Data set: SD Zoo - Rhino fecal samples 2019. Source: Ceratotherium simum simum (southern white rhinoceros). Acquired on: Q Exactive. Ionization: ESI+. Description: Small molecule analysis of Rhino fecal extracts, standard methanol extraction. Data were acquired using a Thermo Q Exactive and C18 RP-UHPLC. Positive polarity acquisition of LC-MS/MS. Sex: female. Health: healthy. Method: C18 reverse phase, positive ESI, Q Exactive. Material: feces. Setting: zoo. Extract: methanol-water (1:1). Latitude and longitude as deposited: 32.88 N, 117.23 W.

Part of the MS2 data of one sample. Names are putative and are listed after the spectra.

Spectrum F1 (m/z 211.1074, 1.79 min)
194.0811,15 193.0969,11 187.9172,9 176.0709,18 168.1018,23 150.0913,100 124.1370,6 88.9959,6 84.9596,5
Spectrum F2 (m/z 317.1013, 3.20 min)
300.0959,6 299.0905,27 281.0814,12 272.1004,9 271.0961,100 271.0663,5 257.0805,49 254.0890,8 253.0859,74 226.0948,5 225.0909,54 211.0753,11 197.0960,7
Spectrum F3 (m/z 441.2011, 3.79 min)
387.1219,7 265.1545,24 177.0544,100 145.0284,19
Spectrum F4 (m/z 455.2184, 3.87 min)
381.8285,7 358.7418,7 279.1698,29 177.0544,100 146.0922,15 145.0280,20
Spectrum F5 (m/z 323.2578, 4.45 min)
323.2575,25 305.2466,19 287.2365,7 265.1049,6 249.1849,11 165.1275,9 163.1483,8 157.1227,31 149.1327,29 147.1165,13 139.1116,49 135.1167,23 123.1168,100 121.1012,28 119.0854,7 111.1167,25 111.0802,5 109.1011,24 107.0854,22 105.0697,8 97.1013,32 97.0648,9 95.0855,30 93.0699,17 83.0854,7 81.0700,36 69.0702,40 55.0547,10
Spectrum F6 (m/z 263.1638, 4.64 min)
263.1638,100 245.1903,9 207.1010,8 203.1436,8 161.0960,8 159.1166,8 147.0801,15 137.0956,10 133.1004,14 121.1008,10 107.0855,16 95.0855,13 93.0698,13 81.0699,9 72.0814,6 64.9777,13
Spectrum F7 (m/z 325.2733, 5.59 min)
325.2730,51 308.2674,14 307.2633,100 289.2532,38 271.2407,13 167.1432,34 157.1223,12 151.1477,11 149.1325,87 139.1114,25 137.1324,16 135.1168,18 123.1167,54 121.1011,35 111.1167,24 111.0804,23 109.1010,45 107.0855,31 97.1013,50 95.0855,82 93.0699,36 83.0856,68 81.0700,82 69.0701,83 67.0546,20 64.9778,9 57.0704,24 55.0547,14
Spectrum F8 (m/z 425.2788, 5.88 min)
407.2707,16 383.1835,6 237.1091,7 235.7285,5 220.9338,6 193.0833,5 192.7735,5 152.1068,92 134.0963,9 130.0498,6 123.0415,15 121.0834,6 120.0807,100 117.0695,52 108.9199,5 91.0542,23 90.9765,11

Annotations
F1 (211.1074): Fragments: 176.0709 C10H10NO2+, 168.1018 C9H14NO2+, 150.0913 C9H12NO+. C10H15N2O3+; most likely C10H14N2O3 as [M+H]+. No structure assigned. Confidence 0.95.
Structure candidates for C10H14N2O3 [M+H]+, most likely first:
- NC(=O)c1ccn(CCCCC(=O)O)c1 (in silico) (0.10)
- not listed (0.90)
F2 (317.1013): C17H17O6+; most likely C17H16O6 as [M+H]+. No structure assigned. Confidence 0.96.
Structure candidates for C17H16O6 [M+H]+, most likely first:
- O=C(O)Cc1cc(Cc2ccc(O)c(CC(=O)O)c2)ccc1O (0.10)
- CC1(C)OC(CC(=O)O)CC2=C1C(=O)c1c(O)cccc1C2=O (0.06)
- not listed (0.84)
F3 (441.2011): C24H29N2O6+; most likely C24H28N2O6 as [M+H]+. No structure assigned. Class: Cinnamic acids and derivatives.
Structure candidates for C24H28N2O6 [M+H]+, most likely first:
- Diferuloyl putrescine, COc1cc(C=CC(=O)NCCCCNC(=O)C=Cc2ccc(O)c(OC)c2)ccc1O (0.30)
- COc1cc(C=CC(=O)N(CCCCN)C(=O)C=Cc2ccc(O)c(OC)c2)ccc1O (0.03)
- COc1cc(C=CC(=O)NCCC(O)CCNC(=O)C=Cc2ccc(O)cc2)ccc1O (0.03)
- not listed (0.64)
F4 (455.2184): Peaks explained: 279.1698 C15H23N2O3+, 177.0544 C10H9O3+, 145.0280 C9H5O2+. C25H31N2O6+; most likely C25H30N2O6 as [M+H]+. No structure assigned. Class: Cinnamic acids and derivatives. Confidence 0.97.
Structure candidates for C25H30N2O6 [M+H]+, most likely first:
- COc1cc(C=CC(=O)NCCCCCNC(=O)C=Cc2ccc(O)c(OC)c2)ccc1O (in silico) (0.21)
- not listed (0.79)
F5 (323.2578): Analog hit: FA 18:1 | [M+H-H2O]+ | delta +58.0055 | +C2H2O2. That gives C20H35O3+. The scaffold is a hypothesis.
F6 (263.1638): Composition C16H23O3+; not identified further. Confidence 1.00.
F7 (325.2733): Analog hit: FA 16:1 | [M+H]+ | delta +70.0419 | +C4H6O. That gives C20H36O3 ([M+H]+). The link is tentative.
F8 (425.2788): C26H37N2O3+; most likely C26H36N2O3 as [M+H]+. No structure assigned. Class: Carboxylic acids and derivatives. Confidence 0.98.
Structure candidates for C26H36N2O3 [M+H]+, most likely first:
- CCCCCCCC(=O)NC(Cc1ccccc1)C(=O)NC(CO)Cc1ccccc1 (in silico) (0.20)
- not listed (0.80)
